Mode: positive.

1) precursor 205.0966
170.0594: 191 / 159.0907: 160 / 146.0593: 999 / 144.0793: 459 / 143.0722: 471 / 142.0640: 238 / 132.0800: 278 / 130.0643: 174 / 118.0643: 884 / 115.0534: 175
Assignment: Tryptophan, C11H12N2O2, [M+H]+, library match (level 2). SMILES NC(Cc1c[nH]c2ccccc12)C(=O)O A positional isomer or stereoisomer could give the same spectrum. (Organoheterocyclic compounds > Indoles and derivatives). Eluted at 0.9 min.

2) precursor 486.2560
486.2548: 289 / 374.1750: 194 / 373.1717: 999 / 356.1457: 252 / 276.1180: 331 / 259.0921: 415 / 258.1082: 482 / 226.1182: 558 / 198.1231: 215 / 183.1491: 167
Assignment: C21H36N5O8+; most likely C21H35N5O8 as [M+H]+. No structure assigned. Class: Polypeptides. Eluted at 0.9 min.
Ranked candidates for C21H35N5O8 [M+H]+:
- CCC(C)C(N)C(=O)N1CCCC1C(=O)NC(CCC(N)=O)C(=O)NC(CCC(=O)O)C(=O)O (in silico) (0.11)
- CC(C)CC(N)C(=O)N1CCCC1C(=O)NC(CCC(N)=O)C(=O)NC(CCC(=O)O)C(=O)O (in silico) (0.06)
- none of these (0.83)

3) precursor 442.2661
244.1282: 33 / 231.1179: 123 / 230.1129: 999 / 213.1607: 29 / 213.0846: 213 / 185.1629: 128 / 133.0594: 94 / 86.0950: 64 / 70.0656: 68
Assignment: C20H36N5O6+; most likely C20H35N5O6 as [M+H]+. No structure assigned. Eluted at 0.9 min.
Ranked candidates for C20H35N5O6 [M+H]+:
- CCC(C)C(N)C(=O)NC(C(=O)N1CCCC1C(=O)NC(CC(N)=O)C(=O)O)C(C)C (in silico) (0.10)
- CC(C)CC(N)C(=O)NC(C(=O)N1CCCC1C(=O)NC(CC(N)=O)C(=O)O)C(C)C (in silico) (0.07)
- none of these (0.83)

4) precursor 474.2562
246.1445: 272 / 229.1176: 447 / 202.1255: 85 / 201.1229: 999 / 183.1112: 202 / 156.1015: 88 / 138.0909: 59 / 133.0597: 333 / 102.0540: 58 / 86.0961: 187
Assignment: The ion is C20H36N5O8+. Eluted at 1.0 min.

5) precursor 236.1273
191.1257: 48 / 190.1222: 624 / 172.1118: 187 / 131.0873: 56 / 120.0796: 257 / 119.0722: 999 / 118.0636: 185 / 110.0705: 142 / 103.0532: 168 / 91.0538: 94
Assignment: C13H18NO3+; most likely C13H17NO3 as [M+H]+. No structure assigned. Class: Carboxylic acids and derivatives. Eluted at 1.0 min.
Ranked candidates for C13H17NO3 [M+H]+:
- CC(=O)C(C)NC(Cc1ccccc1)C(=O)O (in silico) (0.19)
- none of these (0.81)

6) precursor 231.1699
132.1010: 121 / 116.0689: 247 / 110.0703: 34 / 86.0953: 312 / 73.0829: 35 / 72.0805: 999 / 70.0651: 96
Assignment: The ion is C11H23N2O3+. Class: Carboxylic acids and derivatives. Eluted at 1.1 min.

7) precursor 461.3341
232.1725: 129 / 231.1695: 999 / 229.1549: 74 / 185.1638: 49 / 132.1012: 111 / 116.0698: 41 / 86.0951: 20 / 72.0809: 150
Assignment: The ion is C22H45N4O6+. Class: Carboxylic acids and derivatives. Eluted at 1.1 min.

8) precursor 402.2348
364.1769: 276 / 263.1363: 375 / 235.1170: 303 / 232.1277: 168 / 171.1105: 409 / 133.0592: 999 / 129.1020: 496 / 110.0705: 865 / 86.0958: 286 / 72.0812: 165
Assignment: C17H32N5O6+; most likely C17H31N5O6 as [M+H]+. No structure assigned. Class: Polypeptides. Eluted at 1.2 min.
Ranked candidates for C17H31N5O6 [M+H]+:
- CC(C)CC(N)C(=O)NCC(=O)NC(C(=O)NC(CC(N)=O)C(=O)O)C(C)C (in silico) (0.07)
- CCC(C)C(N)C(=O)NCC(=O)NC(C(=O)NC(CC(N)=O)C(=O)O)C(C)C (in silico) (0.06)
- none of these (0.87)

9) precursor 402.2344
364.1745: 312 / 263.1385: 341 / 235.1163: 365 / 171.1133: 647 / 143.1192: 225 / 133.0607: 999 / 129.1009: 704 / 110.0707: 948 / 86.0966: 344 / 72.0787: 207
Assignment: C17H32N5O6+; most likely C17H31N5O6 as [M+H]+. No structure assigned. Class: Polypeptides. Eluted at 1.2 min.
Ranked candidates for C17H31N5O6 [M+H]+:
- CC(C)CC(N)C(=O)NCC(=O)NC(C(=O)NC(CC(N)=O)C(=O)O)C(C)C (in silico) (0.07)
- CCC(C)C(N)C(=O)NCC(=O)NC(C(=O)NC(CC(N)=O)C(=O)O)C(C)C (in silico) (0.06)
- none of these (0.87)

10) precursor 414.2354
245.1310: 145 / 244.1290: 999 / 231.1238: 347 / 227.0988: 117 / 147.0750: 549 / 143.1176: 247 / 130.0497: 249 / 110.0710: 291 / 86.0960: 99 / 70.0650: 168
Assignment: C18H32N5O6+; most likely C18H31N5O6 as [M+H]+. No structure assigned. Class: Polypeptides. Eluted at 1.2 min.
Ranked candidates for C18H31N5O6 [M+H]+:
- CCC(C)C(NC(=O)CN)C(=O)N1CCCC1C(=O)NC(CCC(N)=O)C(=O)O (in silico) (0.11)
- CC(C)CC(NC(=O)CN)C(=O)N1CCCC1C(=O)NC(CCC(N)=O)C(=O)O (in silico) (0.05)
- none of these (0.84)

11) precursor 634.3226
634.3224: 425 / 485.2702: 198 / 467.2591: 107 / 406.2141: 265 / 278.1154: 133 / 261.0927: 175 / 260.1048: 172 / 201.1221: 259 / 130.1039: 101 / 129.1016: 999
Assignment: C26H48N7O9S+; most likely C26H47N7O9S as [M+H]+. No structure assigned. Class: Polypeptides. Eluted at 1.2 min.

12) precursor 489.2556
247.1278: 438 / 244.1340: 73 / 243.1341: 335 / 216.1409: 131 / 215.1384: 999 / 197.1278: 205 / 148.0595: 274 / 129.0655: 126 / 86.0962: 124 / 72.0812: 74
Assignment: C21H37N4O9+; most likely C21H36N4O9 as [M+H]+. No structure assigned. Class: Polypeptides. Eluted at 1.5 min.
Ranked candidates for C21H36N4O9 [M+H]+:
- CC(C)CC(NC(=O)C(N)CCC(=O)O)C(=O)NC(C(=O)NC(CCC(=O)O)C(=O)O)C(C)C (in silico) (0.06)
- CCC(C)C(NC(=O)C(N)CCC(=O)O)C(=O)NC(C(=O)NC(CCC(=O)O)C(=O)O)C(C)C (in silico) (0.04)
- none of these (0.90)

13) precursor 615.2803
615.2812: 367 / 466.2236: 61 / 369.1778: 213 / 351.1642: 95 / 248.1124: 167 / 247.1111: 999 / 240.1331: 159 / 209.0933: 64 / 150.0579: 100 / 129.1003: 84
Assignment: C26H43N6O9S+; most likely C26H42N6O9S as [M+H]+. No structure assigned. Class: Polypeptides. Eluted at 1.7 min.
Ranked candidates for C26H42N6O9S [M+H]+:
- CSCCC(NC(=O)C1CCCN1C(=O)C(CCC(=O)O)NC(=O)C(CCCCN)NC(=O)C1CCC(=O)N1)C(=O)O (in silico) (0.23)
- none of these (0.77)

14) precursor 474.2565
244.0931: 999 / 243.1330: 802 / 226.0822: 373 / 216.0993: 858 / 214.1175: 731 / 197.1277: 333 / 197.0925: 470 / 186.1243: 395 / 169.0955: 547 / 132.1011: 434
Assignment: C20H36N5O8+; most likely C20H35N5O8 as [M+H]+. No structure assigned. Eluted at 2.1 min.
Ranked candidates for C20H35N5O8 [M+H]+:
- CC(C)CC(NC(=O)C(CCC(=O)O)NC(=O)C(CC(N)=O)NC(=O)C(N)C(C)C)C(=O)O (in silico) (0.11)
- CCC(C)C(NC(=O)C(CCC(=O)O)NC(=O)C(CC(N)=O)NC(=O)C(N)C(C)C)C(=O)O (in silico) (0.04)
- none of these (0.85)

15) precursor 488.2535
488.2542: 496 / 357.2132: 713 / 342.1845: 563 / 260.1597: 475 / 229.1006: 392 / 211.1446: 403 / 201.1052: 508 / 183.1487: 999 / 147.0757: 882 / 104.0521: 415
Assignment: C21H38N5O6S+; most likely C21H37N5O6S as [M+H]+. No structure assigned. Class: Polypeptides. Eluted at 2.7 min.
Ranked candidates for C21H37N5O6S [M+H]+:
- CSCCC(N)C(=O)N1CCCC1C(=O)NC(CC(C)C)C(=O)NC(CCC(N)=O)C(=O)O (in silico) (0.11)
- CCC(C)C(NC(=O)C1CCCN1C(=O)C(N)CCSC)C(=O)NC(CCC(N)=O)C(=O)O (in silico) (0.06)
- none of these (0.83)

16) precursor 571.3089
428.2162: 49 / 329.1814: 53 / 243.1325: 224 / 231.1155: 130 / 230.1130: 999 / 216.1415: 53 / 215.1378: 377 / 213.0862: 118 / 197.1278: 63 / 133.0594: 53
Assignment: C25H43N6O9+; most likely C25H42N6O9 as [M+H]+. No structure assigned. Class: Polypeptides. Eluted at 2.9 min.
Ranked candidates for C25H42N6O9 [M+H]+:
- CCC(C)C(NC(=O)C(N)CCC(=O)O)C(=O)NC(C(=O)N1CCCC1C(=O)NC(CC(N)=O)C(=O)O)C(C)C (0.49)
- none of these (0.51)

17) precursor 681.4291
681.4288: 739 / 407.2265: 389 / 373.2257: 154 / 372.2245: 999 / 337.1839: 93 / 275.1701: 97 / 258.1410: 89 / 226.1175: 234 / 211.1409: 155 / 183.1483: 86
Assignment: Unknown. Eluted at 3.0 min.

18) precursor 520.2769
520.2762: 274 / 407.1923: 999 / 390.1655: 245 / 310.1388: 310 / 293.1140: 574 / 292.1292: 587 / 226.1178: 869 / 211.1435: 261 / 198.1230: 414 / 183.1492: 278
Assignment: C25H38N5O7+; most likely C25H37N5O7 as [M+H]+. No structure assigned. Eluted at 3.3 min.
Ranked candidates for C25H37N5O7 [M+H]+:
- CCC(C)C(N)C(=O)N1CCCC1C(=O)NC(CCC(N)=O)C(=O)NC(Cc1ccc(O)cc1)C(=O)O (in silico) (0.12)
- CC(C)CC(N)C(=O)N1CCCC1C(=O)NC(CCC(N)=O)C(=O)NC(Cc1ccc(O)cc1)C(=O)O (in silico) (0.04)
- none of these (0.84)

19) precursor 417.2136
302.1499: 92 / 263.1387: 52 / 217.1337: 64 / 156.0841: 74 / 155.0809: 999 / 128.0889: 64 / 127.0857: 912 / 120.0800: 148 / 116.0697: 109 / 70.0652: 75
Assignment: C21H29N4O5+; most likely C21H28N4O5 as [M+H]+. No structure assigned. Class: Polypeptides. Eluted at 3.5 min.
Ranked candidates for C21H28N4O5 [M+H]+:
- NCC(=O)N1CCCC1C(=O)NC(Cc1ccccc1)C(=O)N1CCCC1C(=O)O (in silico) (0.21)
- none of these (0.79)

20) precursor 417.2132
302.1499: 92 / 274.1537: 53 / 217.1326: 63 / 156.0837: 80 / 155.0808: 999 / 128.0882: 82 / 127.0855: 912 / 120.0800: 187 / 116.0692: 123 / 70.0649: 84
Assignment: C21H29N4O5+; most likely C21H28N4O5 as [M+H]+. No structure assigned. Class: Polypeptides. Eluted at 3.6 min.
Ranked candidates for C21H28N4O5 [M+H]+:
- NCC(=O)N1CCCC1C(=O)NC(Cc1ccccc1)C(=O)N1CCCC1C(=O)O (in silico) (0.21)
- none of these (0.79)

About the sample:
Source given for the study: food metagenome
MS platform: maXis
Material: food and beverage
Method: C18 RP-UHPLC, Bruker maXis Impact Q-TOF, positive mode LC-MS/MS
Extract: ethanol
Dataset: Global Foodomics dataset 3500
